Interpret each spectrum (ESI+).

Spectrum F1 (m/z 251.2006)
mass = 251.2009, i = 100, ion = precursor;
mass = 233.1904, i = 22, ion = C16H25O+ loss of H2O;
mass = 215.1802, i = 21, ion = C16H23+ loss of 2 H2O;
mass = 133.1013, i = 27, ion = C10H13+;
mass = 123.1171, i = 22, ion = C9H15+;
mass = 121.1011, i = 27, ion = C9H13+;
mass = 109.1014, i = 53, ion = C8H13+;
mass = 107.0856, i = 24, ion = C8H11+;
mass = 95.0857, i = 74, ion = C7H11+;
mass = 93.0700, i = 26, ion = C7H9+;
mass = 85.0649, i = 42, ion = C5H9O+;
mass = 81.0702, i = 71, ion = C6H9+;
mass = 67.0547, i = 51, ion = C5H7+;
mass = 57.0704, i = 35, ion = C4H9+
Ion formula C16H27O2+; adduct and structure open. Elutes at 253 s.

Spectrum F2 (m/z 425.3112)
mass = 215.1399, i = 3;
mass = 175.1329, i = 6, ion = C9H19O3+;
mass = 117.0911, i = 32, ion = C6H13O2+;
mass = 99.0806, i = 2, ion = C6H11O+;
mass = 99.0554, i = 2;
mass = 85.0399, i = 16;
mass = 59.0497, i = 100, ion = C3H7O+;
mass = 57.0340, i = 7, ion = C3H5O+
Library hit: PPG (7); C21H44O8; [M+H]+; C(C)(COC(C)CO)OCC(C)OCC(C)OCC(C)OCC(C)OCC(C)O. Elutes at 223 s.

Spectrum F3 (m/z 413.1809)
mass = 247.1183, i = 3;
mass = 203.0919, i = 3;
mass = 203.0705, i = 3;
mass = 193.0861, i = 10, ion = C11H13O3+;
mass = 159.0654, i = 3;
mass = 149.0599, i = 100, ion = C9H9O2+;
mass = 115.0391, i = 13, ion = C5H7O3+;
mass = 113.0596, i = 7, ion = C6H9O2+;
mass = 105.0337, i = 15, ion = C7H5O+;
mass = 89.0598, i = 24, ion = C4H9O2+;
mass = 87.0442, i = 4, ion = C4H7O2+
Ion C20H29O9+, likely [M+H]+ of C20H28O9; structure open. Class: Benzene and substituted derivatives. Elutes at 235 s.

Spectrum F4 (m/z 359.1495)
mass = 243.0988, i = 51;
mass = 195.0204, i = 25;
mass = 179.0704, i = 68, ion = C10H11O3+;
mass = 173.1333, i = 31, ion = C13H17+;
mass = 163.0756, i = 100, ion = C10H11O2+;
mass = 141.0543, i = 39, ion = C7H9O3+;
mass = 121.0284, i = 58, ion = C7H5O2+;
mass = 109.1014, i = 29, ion = C8H13+;
mass = 105.0338, i = 93, ion = C7H5O+;
mass = 85.0287, i = 54, ion = C4H5O2+;
mass = 83.0858, i = 27, ion = C6H11+;
mass = 81.0703, i = 32, ion = C6H9+;
mass = 69.0706, i = 26, ion = C5H9+;
mass = 57.0705, i = 37, ion = C4H9+
Ion C20H23O6+, likely [M+H]+ of C20H22O6; structure open. Class: Benzene and substituted derivatives. Elutes at 287 s.

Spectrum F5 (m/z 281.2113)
mass = 281.2114, i = 100, ion = precursor;
mass = 263.2011, i = 65, ion = C17H27O2+ loss of H2O;
mass = 151.1120, i = 41, ion = C10H15O+;
mass = 137.0962, i = 14, ion = C9H13O+;
mass = 109.1013, i = 14, ion = C8H13+;
mass = 107.0856, i = 10, ion = C8H11+;
mass = 99.0806, i = 22, ion = C6H11O+;
mass = 95.0856, i = 15, ion = C7H11+;
mass = 95.0492, i = 11, ion = C6H7O+;
mass = 93.0700, i = 15, ion = C7H9+;
mass = 81.0702, i = 15, ion = C6H9+;
mass = 71.0859, i = 34, ion = C5H11+;
mass = 69.0704, i = 8, ion = C5H9+;
mass = 67.0547, i = 14, ion = C5H7+
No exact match. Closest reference: FA 18:3;O ([M+H]+ 295.2268), shifted by -14.0157 (-CH2). That gives C17H28O3 ([M+H]+). Most simply one CH2 fewer (demethylated form or lower homolog), position undetermined. The scaffold is a hypothesis. Elutes at 286 s.

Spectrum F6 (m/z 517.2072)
mass = 510.9577, i = 2;
mass = 276.8517, i = 4;
mass = 193.0858, i = 11, ion = C11H13O3+;
mass = 149.0599, i = 100, ion = C9H9O2+;
mass = 113.0598, i = 4, ion = C6H9O2+;
mass = 105.0336, i = 15, ion = C7H5O+;
mass = 89.0600, i = 5, ion = C4H9O2+
Ion formula probably C27H33O10+. Class: Benzene and substituted derivatives. Elutes at 312 s.

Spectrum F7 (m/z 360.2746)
mass = 360.2749, i = 3, ion = precursor;
mass = 342.2634, i = 3;
mass = 190.9531, i = 3;
mass = 106.0500, i = 100, ion = C3H8NO3+;
mass = 88.0396, i = 13, ion = C3H6NO2+;
mass = 60.0449, i = 40, ion = C2H6NO+
Ion C19H38NO5+, likely [M+H]+ of C19H37NO5; structure open. Elutes at 299 s.

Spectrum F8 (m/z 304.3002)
mass = 304.3003, i = 100, ion = precursor;
mass = 212.2375, i = 27, ion = C14H30N+ loss of C7H8;
mass = 91.0544, i = 52, ion = C7H7+;
mass = 58.0657, i = 18, ion = C3H8N+
Ion formula C21H38N+; adduct and structure open. Elutes at 314 s.

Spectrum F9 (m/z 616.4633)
mass = 514.0160, i = 3;
mass = 177.1121, i = 12, ion = C8H17O4+;
mass = 168.0109, i = 3;
mass = 141.1637, i = 3;
mass = 133.0860, i = 55, ion = C6H13O3+;
mass = 131.0712, i = 5, ion = C6H11O3+;
mass = 117.0910, i = 5, ion = C6H13O2+;
mass = 97.0237, i = 3;
mass = 89.0599, i = 100, ion = C4H9O2+;
mass = 87.0440, i = 8, ion = C4H7O2+;
mass = 85.1013, i = 20, ion = C6H13+;
mass = 73.0650, i = 4, ion = C4H9O+;
mass = 71.0860, i = 18, ion = C5H11+;
mass = 57.0703, i = 14, ion = C4H9+
Ion C30H66NO11+, likely [M+NH4]+ of C30H62O11; structure open. Elutes at 315 s.
Candidates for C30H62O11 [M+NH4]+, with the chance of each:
  CCCCCCCCCCOCCOCCOCCOCCOCCOCCOCCOCCOCCOCCO: 0.46
  not listed: 0.54

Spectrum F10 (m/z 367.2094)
mass = 367.2092, i = 100, ion = precursor;
mass = 349.2350, i = 4;
mass = 293.2125, i = 4, ion = C18H29O3+ loss of H3NaO3;
mass = 223.0944, i = 6, ion = C10H16NaO4+;
mass = 211.0942, i = 17, ion = C9H16NaO4+;
mass = 180.9899, i = 12;
mass = 179.1028, i = 2;
mass = 125.0965, i = 4, ion = C8H13O+;
mass = 119.0857, i = 2, ion = C9H11+;
mass = 107.0856, i = 3, ion = C8H11+;
mass = 95.0858, i = 5, ion = C7H11+;
mass = 93.0699, i = 3, ion = C7H9+;
mass = 81.0703, i = 4, ion = C6H9+;
mass = 71.0859, i = 3, ion = C5H11+
Ion C18H32NaO6+, likely [M+Na]+ of C18H32O6; structure open. Elutes at 290 s.

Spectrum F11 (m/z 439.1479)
mass = 439.1479, i = 100, ion = precursor;
mass = 317.1112, i = 31, ion = C14H18N2NaO5+;
mass = 233.0788, i = 89, ion = C11H14NaO4+;
mass = 149.0598, i = 2;
mass = 85.0399, i = 5, ion = C3H5N2O+
Ion C21H24N2NaO7+, likely [M+Na]+ of C21H24N2O7; structure open. Elutes at 245 s.

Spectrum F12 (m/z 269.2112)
mass = 269.2115, i = 100, ion = precursor;
mass = 209.1905, i = 54, ion = C14H25O+ loss of C2H4O2;
mass = 169.1589, i = 29, ion = C11H21O+;
mass = 121.1013, i = 17, ion = C9H13+;
mass = 109.1016, i = 29, ion = C8H13+;
mass = 107.0858, i = 16, ion = C8H11+;
mass = 105.0336, i = 55, ion = C7H5O+;
mass = 95.0857, i = 65, ion = C7H11+;
mass = 85.1014, i = 24, ion = C6H13+;
mass = 83.0858, i = 19, ion = C6H11+;
mass = 81.0700, i = 27, ion = C6H9+;
mass = 71.0858, i = 31, ion = C5H11+;
mass = 69.0703, i = 17, ion = C5H9+;
mass = 57.0704, i = 37, ion = C4H9+
Ion formula C16H29O3+; adduct and structure open. Elutes at 304 s.
Candidates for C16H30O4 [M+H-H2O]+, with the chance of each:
  CCCCCCCCCCC(=O)CCC(O)CC(=O)O (in silico): 0.11
  not listed: 0.89

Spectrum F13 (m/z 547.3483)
mass = 387.2380, i = 41, ion = C20H35O7+;
mass = 369.2276, i = 25, ion = C20H33O6+;
mass = 359.2432, i = 22, ion = C19H35O6+;
mass = 245.1385, i = 14, ion = C12H21O5+;
mass = 227.1278, i = 20, ion = C12H19O4+;
mass = 217.1444, i = 14, ion = C11H21O4+;
mass = 189.1123, i = 67, ion = C9H17O4+;
mass = 143.1067, i = 23, ion = C8H15O2+;
mass = 125.0963, i = 100, ion = C8H13O+;
mass = 107.0856, i = 24, ion = C8H11+;
mass = 97.1013, i = 66, ion = C7H13+;
mass = 83.0858, i = 18, ion = C6H11+;
mass = 79.0546, i = 12, ion = C6H7+;
mass = 55.0548, i = 25, ion = C4H7+
Ion C28H51O10+, likely [M+H]+ of C28H50O10; structure open. Elutes at 274 s.

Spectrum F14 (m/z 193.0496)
mass = 193.0497, i = 100, ion = precursor;
mass = 175.1121, i = 3;
mass = 149.0598, i = 11, ion = C9H9O2+ loss of CO2;
mass = 149.0235, i = 95, ion = C8H5O3+ loss of C2H4O;
mass = 147.1167, i = 4;
mass = 133.1012, i = 9;
mass = 133.0647, i = 2;
mass = 119.0856, i = 3;
mass = 107.0856, i = 3;
mass = 105.0699, i = 4;
mass = 105.0336, i = 10, ion = C7H5O+ loss of C3H4O3;
mass = 95.0856, i = 3;
mass = 95.0493, i = 2;
mass = 81.0700, i = 3
Ion formula C10H9O4+; adduct and structure open. Elutes at 255 s.
Candidates, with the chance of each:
  4-[(2-hydroxyethoxy)carbonyl]benzoic acid, O=C(O)c1ccc(C(=O)OCCO)cc1 as [M+H-H2O]+: 0.14
  3,6-dioxabicyclo[6.2.2]dodeca-1(10),8,11-triene-2,7-dione, O=C1OCCOC(=O)c2ccc1cc2 as [M+H]+: 0.07
  not listed: 0.79

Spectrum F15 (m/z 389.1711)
mass = 389.1687, i = 100, ion = precursor;
mass = 333.1087, i = 9, ion = C12H23NaO7P+ loss of C4H8;
mass = 329.1489, i = 38, ion = C14H27NaO5P+ loss of C2H4O2;
mass = 273.0872, i = 8, ion = C10H19NaO5P+;
mass = 217.0232, i = 5, ion = C6H11NaO5P+;
mass = 197.0776, i = 2;
mass = 195.0411, i = 2;
mass = 191.0836, i = 3;
mass = 177.0282, i = 4, ion = C4H11NaO4P+;
mass = 153.0313, i = 6;
mass = 137.0573, i = 3, ion = C6H10NaO2+;
mass = 135.0206, i = 16;
mass = 120.9658, i = 4;
mass = 107.0854, i = 2, ion = C8H11+
Ion C16H31NaO7P+, likely [M+Na]+ of C16H31O7P; structure open. Elutes at 268 s.

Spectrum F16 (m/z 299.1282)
mass = 299.1279, i = 70, ion = precursor;
mass = 211.0762, i = 24, ion = C14H11O2+ loss of C4H8O2;
mass = 193.0644, i = 100, ion = C14H9O+;
mass = 183.0804, i = 17, ion = C13H11O+;
mass = 175.1115, i = 8, ion = C12H15O+;
mass = 167.0856, i = 44, ion = C13H11+;
mass = 166.0780, i = 7;
mass = 165.0702, i = 27, ion = C13H9+;
mass = 152.0618, i = 8;
mass = 135.0802, i = 6, ion = C9H11O+;
mass = 109.1017, i = 6, ion = C8H13+;
mass = 105.0700, i = 6, ion = C8H9+;
mass = 83.0494, i = 9, ion = C5H7O+;
mass = 81.0699, i = 6, ion = C6H9+
Ion C18H19O4+, likely [M+H]+ of C18H18O4; structure open. Elutes at 215 s.

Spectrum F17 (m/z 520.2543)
mass = 452.1586, i = 3;
mass = 184.0735, i = 23, ion = C9H12O4+•;
mass = 163.0756, i = 100, ion = C10H11O2+;
mass = 162.1220, i = 3;
mass = 149.0598, i = 15, ion = C9H9O2+;
mass = 149.0233, i = 4, ion = C8H5O3+;
mass = 125.0000, i = 4;
mass = 117.0910, i = 17, ion = C6H13O2+;
mass = 105.0337, i = 27, ion = C7H5O+;
mass = 89.0602, i = 4;
mass = 59.0497, i = 32, ion = C3H7O+
Ion C27H38NO9+, likely [M+NH4]+ of C27H34O9; structure open. Elutes at 304 s.

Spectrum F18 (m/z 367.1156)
mass = 367.1152, i = 74, ion = precursor;
mass = 267.1217, i = 6;
mass = 237.0517, i = 7, ion = C8H14O6P+;
mass = 180.9899, i = 100, ion = C4H6O6P+;
mass = 162.9791, i = 23, ion = C4H4O5P+;
mass = 161.1320, i = 7, ion = C12H17+;
mass = 159.1173, i = 9, ion = C12H15+;
mass = 152.9950, i = 27, ion = C3H6O5P+;
mass = 147.1171, i = 8, ion = C11H15+;
mass = 135.0441, i = 7, ion = C8H7O2+;
mass = 107.0858, i = 7, ion = C8H11+;
mass = 95.0857, i = 7, ion = C7H11+;
mass = 93.0701, i = 8, ion = C7H9+;
mass = 81.0702, i = 11, ion = C6H9+
Precursor ion composition C14H24O9P+; no structure assigned. Elutes at 262 s.

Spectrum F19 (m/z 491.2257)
mass = 491.2261, i = 100, ion = precursor;
mass = 375.1418, i = 14, ion = C18H24NaO7+;
mass = 369.1894, i = 7, ion = C17H30NaO7+;
mass = 271.1156, i = 24, ion = C11H20NaO6+;
mass = 261.1101, i = 5, ion = C13H18NaO4+;
mass = 163.1123, i = 2, ion = C11H15O+;
mass = 157.0838, i = 5, ion = C6H14NaO3+;
mass = 149.0603, i = 3, ion = C9H9O2+;
mass = 127.1121, i = 2, ion = C8H15O+;
mass = 109.1013, i = 3, ion = C8H13+;
mass = 107.0853, i = 2, ion = C8H11+;
mass = 105.0335, i = 2, ion = C7H5O+;
mass = 93.0701, i = 2, ion = C7H9+;
mass = 81.0702, i = 3, ion = C6H9+
Ion C24H36NaO9+, likely [M+Na]+ of C24H36O9; structure open. Elutes at 290 s.

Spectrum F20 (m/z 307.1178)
mass = 163.1120, i = 3;
mass = 163.0755, i = 40, ion = C10H11O2+;
mass = 151.1118, i = 4;
mass = 149.0599, i = 100, ion = C9H9O2+;
mass = 121.1013, i = 3;
mass = 109.1014, i = 4;
mass = 107.0857, i = 3;
mass = 105.0336, i = 44, ion = C7H5O+;
mass = 99.0806, i = 3;
mass = 95.0857, i = 5, ion = C7H11+;
mass = 95.0493, i = 3;
mass = 81.0702, i = 7, ion = C6H9+;
mass = 71.0859, i = 3;
mass = 67.0546, i = 3
Ion formula probably C16H19O6+. Elutes at 312 s.

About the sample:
Organism: Homo sapiens
Acquired on: Q Exactive
Sample metadata: clinical group: Staphylococcus aureus device infection; time: day 18; material: skin swab; extract: ethanol-water (1:1); treatment: bacteriophage therapy with antibiotics; method: C18 reverse phase, positive ESI, Q Exactive
Title: Bacteriophage
Keywords: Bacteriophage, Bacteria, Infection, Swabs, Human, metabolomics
